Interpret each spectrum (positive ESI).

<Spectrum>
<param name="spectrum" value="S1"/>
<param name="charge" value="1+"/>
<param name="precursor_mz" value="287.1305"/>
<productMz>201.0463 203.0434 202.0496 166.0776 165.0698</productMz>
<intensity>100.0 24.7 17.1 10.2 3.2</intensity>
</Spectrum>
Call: [M+H]+ of C17H19ClN2: 1-[(4-Chlorophenyl)phenylmethyl]piperazine, Clc1ccc(C(c2ccccc2)N2CCNCC2)cc1. Elutes at 3.8 min.
Peaks: m/z 166.0776 C13H10+•; m/z 201.0463 C13H10Cl+ (piece *C(c1ccccc1)c1ccc(Cl)cc1)
Structure candidates for C17H19ClN2 [M+H]+, most likely first: 1-[(4-Chlorophenyl)phenylmethyl]piperazine, Clc1ccc(C(c2ccccc2)N2CCNCC2)cc1 (97%); none of these (3%)

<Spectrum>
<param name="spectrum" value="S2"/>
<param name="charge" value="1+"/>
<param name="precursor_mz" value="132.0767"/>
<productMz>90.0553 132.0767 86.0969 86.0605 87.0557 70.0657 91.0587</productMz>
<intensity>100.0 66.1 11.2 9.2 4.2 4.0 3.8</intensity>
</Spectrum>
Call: Composition C4H10N3O2+; not identified further. Elutes at 0.3 min.
Peaks: m/z 87.0557 C3H7N2O+ (CH3NO lost); m/z 90.0553 C3H8NO2+ (CH2N2 lost); m/z 132.0767 C4H10N3O2+ (precursor)

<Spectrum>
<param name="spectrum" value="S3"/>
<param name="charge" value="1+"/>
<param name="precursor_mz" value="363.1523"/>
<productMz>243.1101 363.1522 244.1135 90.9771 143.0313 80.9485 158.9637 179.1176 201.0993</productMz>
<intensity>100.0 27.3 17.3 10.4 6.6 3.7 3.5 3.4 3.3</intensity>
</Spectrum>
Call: C16H24N2NaO6+; most likely C16H24N2O6 as [M+Na]+. No structure assigned. Another ion of the same compound would help confirm this. Elutes at 2.4 min.
Peaks: m/z 143.0313 C4H8NaO4+; m/z 243.1101 C12H16N2NaO2+ (C4H8O4 lost); m/z 363.1522 C16H24N2NaO6+ (precursor)

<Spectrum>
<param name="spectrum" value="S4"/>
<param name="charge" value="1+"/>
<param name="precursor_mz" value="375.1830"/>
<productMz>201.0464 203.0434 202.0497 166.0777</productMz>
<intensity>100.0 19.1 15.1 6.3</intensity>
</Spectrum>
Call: Hydroxyzine, C21H27ClN2O2, [M+H]+, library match (level 2). SMILES OCCOCCN1CCN(C(c2ccccc2)c2ccc(Cl)cc2)CC1 Regioisomers cannot be ruled out by MS2. Elutes at 3.8 min.
Peaks: m/z 201.0464 C13H10Cl+ (piece *C(c1ccccc1)c1ccc(Cl)cc1)

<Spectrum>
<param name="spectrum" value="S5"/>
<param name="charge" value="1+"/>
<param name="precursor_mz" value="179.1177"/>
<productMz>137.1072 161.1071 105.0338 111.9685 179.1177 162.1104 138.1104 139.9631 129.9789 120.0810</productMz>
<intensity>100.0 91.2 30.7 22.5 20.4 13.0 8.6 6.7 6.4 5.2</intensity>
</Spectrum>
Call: Composition C10H15N2O+; not identified further. Elutes at 1.6 min.
Peaks: m/z 105.0338 C7H5O+ (C3H10N2 lost); m/z 120.0810 C8H10N+ (C2H5NO lost); m/z 137.1072 C8H13N2+ (C2H2O lost); m/z 161.1071 C10H13N2+ (H2O lost); m/z 179.1177 C10H15N2O+ (precursor)

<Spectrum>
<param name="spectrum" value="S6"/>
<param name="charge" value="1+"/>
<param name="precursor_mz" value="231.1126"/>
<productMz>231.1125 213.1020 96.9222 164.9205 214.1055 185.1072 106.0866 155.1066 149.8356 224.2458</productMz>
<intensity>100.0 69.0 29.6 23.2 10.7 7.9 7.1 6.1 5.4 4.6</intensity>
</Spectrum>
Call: Composition C13H15N2O2+; not identified further. Elutes at 3.5 min.
Peaks: m/z 185.1072 C12H13N2+ (CH2O2 lost); m/z 213.1020 C13H13N2O+ (H2O lost); m/z 231.1125 C13H15N2O2+ (precursor)

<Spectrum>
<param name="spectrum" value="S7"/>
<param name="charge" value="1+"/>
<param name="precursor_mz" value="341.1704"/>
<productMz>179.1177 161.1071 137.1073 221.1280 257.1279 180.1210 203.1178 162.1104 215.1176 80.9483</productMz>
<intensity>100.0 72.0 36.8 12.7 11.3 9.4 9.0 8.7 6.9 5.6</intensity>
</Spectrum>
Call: C16H25N2O6+; most likely C16H24N2O6 as [M+H]+. No structure assigned. Class: Benzene and substituted derivatives. Elutes at 2.4 min.
Peaks: m/z 137.1073 C8H13N2+; m/z 161.1071 C10H13N2+ (C6H12O6 lost); m/z 179.1177 C10H15N2O+ (C6H10O5 lost); m/z 203.1178 C12H15N2O+ (C4H10O5 lost); m/z 215.1176 C13H15N2O+ (C3H10O5 lost); m/z 221.1280 C12H17N2O2+ (C4H8O4 lost); m/z 257.1279 C15H17N2O2+ (CH8O4 lost)
Structure candidates for C16H24N2O6 [M+H]+, most likely first: CC(=O)Nc1cc(C)c(C)cc1NC1OC(CO)C(O)C(O)C1O (in silico) (14%); none of these (86%)

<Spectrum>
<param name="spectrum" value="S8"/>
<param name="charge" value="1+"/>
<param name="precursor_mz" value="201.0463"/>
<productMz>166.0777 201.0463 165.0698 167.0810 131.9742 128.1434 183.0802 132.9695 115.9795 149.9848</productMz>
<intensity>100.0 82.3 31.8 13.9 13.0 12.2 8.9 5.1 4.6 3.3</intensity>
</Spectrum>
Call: Composition C13H10Cl+; not identified further. Elutes at 3.7 min.
Peaks: m/z 165.0698 C13H9+ (HCl lost); m/z 166.0777 C13H10+•; m/z 201.0463 C13H10Cl+ (precursor)
Structure candidates for C13H11ClO [M+H-H2O]+, most likely first: 4-Chlorobenzhydrol, OC(c1ccccc1)c1ccc(Cl)cc1 (30%); (2-chlorophenyl)(phenyl)methanol, OC(c1ccccc1)c1ccccc1Cl (16%); (3-chlorophenyl)-phenylmethanol, OC(c1ccccc1)c1cccc(Cl)c1 (4%); none of these (50%)

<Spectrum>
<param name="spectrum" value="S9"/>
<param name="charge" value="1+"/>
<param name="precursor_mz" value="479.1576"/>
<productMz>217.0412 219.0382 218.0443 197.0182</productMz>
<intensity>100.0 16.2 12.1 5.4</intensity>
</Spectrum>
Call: Not annotated. Elutes at 2.8 min.

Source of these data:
Organism: Homo sapiens
Mass spectrometer: Q Exactive
Sample: material: blood plasma
Study: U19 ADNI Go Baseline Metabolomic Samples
Tags: plasma
Repository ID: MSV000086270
